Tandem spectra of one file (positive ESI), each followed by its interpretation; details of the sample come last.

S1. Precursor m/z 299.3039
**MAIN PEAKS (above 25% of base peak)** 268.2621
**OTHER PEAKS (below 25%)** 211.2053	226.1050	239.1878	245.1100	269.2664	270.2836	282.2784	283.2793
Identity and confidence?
Ion C18H39N2O+, likely [M+H]+ of C18H38N2O; structure open. Retention time: 6.0 min.
Peak formulas, by exact mass: 211.2053 C14H27O+ (C4H12N2 lost) | 268.2621 C17H34NO+ (CH5N lost) | 282.2784 C18H36NO+ (NH3 lost)
Chance of each structure for C18H38N2O [M+H]+: N-[3-(methylamino)propyl]tetradecanamide, CCCCCCCCCCCCCC(=O)NCCCNC (50%) | none of these (50%)

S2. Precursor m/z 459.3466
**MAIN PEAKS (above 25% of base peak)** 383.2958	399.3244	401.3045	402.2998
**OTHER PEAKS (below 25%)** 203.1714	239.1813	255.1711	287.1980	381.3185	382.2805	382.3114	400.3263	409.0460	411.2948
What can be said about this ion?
The ion is C29H47O4+. Likely class: Steroids and steroid derivatives. Retention time: 6.0 min.
Peak formulas, by exact mass: 383.2958 C26H39O2+ (C3H8O2 lost) | 399.3244 C27H43O2+ (C2H4O2 lost) | 401.3045 C26H41O3+ (C3H6O lost)
Chance of each structure for C29H46O4 [M+H]+: Tigogenin acetate, CC(=O)OC1CCC2(C)C(CCC3C2CCC2(C)C3CC3OC4(CCC(C)CO4)C(C)C32)C1 (6%) | CC(=O)OC1CCC2(C)C(C1)C(=O)C=C1C3CCC(C(C)CCCC(C)C)C3(C)CCC12O (5%) | none of these (89%)

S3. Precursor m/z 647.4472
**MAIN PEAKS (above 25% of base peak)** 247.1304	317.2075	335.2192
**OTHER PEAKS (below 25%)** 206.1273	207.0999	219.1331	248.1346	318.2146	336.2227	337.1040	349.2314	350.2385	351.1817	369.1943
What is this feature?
The ion is C36H64NaO8+. Retention time: 6.7 min.
Peak formulas, by exact mass: 207.0999 C10H16NaO3+ | 247.1304 C13H20NaO3+ | 317.2075 C18H30NaO3+ | 335.2192 C18H32NaO4+

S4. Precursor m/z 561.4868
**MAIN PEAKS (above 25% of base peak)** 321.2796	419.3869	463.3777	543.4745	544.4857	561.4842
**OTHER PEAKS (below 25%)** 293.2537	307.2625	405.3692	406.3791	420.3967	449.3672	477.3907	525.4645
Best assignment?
Ion formula probably C36H65O4+. Retention time: 6.9 min.
Peak formulas, by exact mass: 307.2625 C20H35O2+ | 321.2796 C21H37O2+ | 419.3869 C28H51O2+ | 463.3777 C29H51O4+ (C7H14 lost) | 525.4645 C36H61O2+ (2 H2O lost) | 543.4745 C36H63O3+ (H2O lost) | 544.4857 C36H64O3+• | 561.4842 C36H65O4+ precursor

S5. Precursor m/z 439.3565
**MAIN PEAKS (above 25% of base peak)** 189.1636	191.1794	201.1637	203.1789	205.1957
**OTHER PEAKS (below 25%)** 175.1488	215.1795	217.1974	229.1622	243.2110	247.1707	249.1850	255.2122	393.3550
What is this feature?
The ion is C30H47O2+. Likely class: Prenol lipids. Retention time: 7.9 min.
Peak formulas, by exact mass: 175.1488 C13H19+ | 189.1636 C14H21+ | 191.1794 C14H23+ | 201.1637 C15H21+ | 203.1789 C15H23+ | 205.1957 C15H25+ | 215.1795 C16H23+ | 243.2110 C18H27+ | 249.1850 C16H25O2+

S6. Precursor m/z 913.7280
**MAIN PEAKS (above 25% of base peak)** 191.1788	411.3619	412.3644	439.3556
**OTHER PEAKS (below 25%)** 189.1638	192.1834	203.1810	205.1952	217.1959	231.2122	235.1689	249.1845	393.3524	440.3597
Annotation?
The ion is C60H97O6+. Retention time: 7.9 min.
Peak formulas, by exact mass: 189.1638 C14H21+ | 191.1788 C14H23+ | 205.1952 C15H25+ | 217.1959 C16H25+ | 235.1689 C15H23O2+ | 249.1845 C16H25O2+ | 393.3524 C29H45+ | 411.3619 C29H47O+ | 439.3556 C30H47O2+

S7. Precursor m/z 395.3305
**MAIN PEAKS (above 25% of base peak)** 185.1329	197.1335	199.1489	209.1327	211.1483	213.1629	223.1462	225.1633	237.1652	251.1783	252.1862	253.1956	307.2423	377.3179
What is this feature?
The ion is C28H43O+. Retention time: 8.9 min.
Peak formulas, by exact mass: 185.1329 C14H17+ | 199.1489 C15H19+ | 209.1327 C16H17+ | 211.1483 C16H19+ | 213.1629 C16H21+ | 225.1633 C17H21+ | 251.1783 C19H23+ | 252.1862 C19H24+• | 253.1956 C19H25+ | 307.2423 C23H31+ (C5H12O lost)

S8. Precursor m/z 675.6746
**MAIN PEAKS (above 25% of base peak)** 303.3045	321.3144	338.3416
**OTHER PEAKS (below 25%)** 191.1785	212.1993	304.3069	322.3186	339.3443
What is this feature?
The ion is C44H87N2O2+. Likely class: Fatty Acyls. Retention time: 9.3 min.
Peak formulas, by exact mass: 191.1785 C14H23+ | 303.3045 C22H39+ | 321.3144 C22H41O+ | 338.3416 C22H44NO+

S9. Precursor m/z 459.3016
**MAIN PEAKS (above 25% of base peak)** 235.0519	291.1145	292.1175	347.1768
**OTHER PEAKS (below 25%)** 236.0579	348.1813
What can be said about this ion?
Ion C28H44O3P+, likely [M+H]+ of C28H43O3P; structure open. Likely class: Benzene and substituted derivatives. Retention time: 9.4 min.
Peak formulas, by exact mass: 235.0519 C12H12O3P+ | 291.1145 C16H20O3P+ | 347.1768 C20H28O3P+
Chance of each structure for C28H43O3P [M+H]+: bis(2,4-ditert-butylphenyl) hydrogen phosphite, CC(C)(C)c1ccc(OP(O)Oc2ccc(C(C)(C)C)cc2C(C)(C)C)c(C(C)(C)C)c1 (49%) | bis(3,5-ditert-butylphenyl) hydrogen phosphite, CC(C)(C)c1cc(OP(O)Oc2cc(C(C)(C)C)cc(C(C)(C)C)c2)cc(C(C)(C)C)c1 (3%) | bis(3,4-ditert-butylphenyl) hydrogen phosphite, CC(C)(C)c1ccc(OP(O)Oc2ccc(C(C)(C)C)c(C(C)(C)C)c2)cc1C(C)(C)C (3%) | none of these (45%)

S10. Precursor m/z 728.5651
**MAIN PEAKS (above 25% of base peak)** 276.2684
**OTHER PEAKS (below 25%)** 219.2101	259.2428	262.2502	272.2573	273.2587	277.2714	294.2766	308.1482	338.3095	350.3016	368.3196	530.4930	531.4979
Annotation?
Lipid HexCer 35:2;O3 (C41H77NO9, [M+H]+); chains and positions are not fixed. Retention time: 9.7 min.
Peak formulas, by exact mass: 219.2101 C16H27+ | 259.2428 C19H31+ | 272.2573 C16H34NO2+ | 276.2684 C19H34N+ | 308.1482 C16H22NO5+ | 530.4930 C35H64NO2+ | 531.4979 C32H67O5+

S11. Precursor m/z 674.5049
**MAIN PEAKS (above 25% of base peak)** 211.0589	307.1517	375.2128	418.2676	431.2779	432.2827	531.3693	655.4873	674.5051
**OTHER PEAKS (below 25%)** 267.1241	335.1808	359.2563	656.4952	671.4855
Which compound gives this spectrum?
Unassigned. Retention time: 10.1 min.

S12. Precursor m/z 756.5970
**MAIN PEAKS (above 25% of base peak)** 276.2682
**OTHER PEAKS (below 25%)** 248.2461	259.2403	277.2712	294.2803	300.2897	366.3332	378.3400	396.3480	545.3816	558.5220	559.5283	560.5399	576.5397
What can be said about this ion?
Ion C43H82NO9+, likely [M+H]+ of C43H81NO9; structure open. Likely class: Sphingolipids. Retention time: 10.2 min.
Peak formulas, by exact mass: 276.2682 C19H34N+ | 294.2803 C19H36NO+ | 300.2897 C18H38NO2+ | 396.3480 C24H46NO3+ | 558.5220 C37H68NO2+ | 560.5399 C37H70NO2+

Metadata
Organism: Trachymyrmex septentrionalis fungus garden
Mass spectrometer: maXis
Study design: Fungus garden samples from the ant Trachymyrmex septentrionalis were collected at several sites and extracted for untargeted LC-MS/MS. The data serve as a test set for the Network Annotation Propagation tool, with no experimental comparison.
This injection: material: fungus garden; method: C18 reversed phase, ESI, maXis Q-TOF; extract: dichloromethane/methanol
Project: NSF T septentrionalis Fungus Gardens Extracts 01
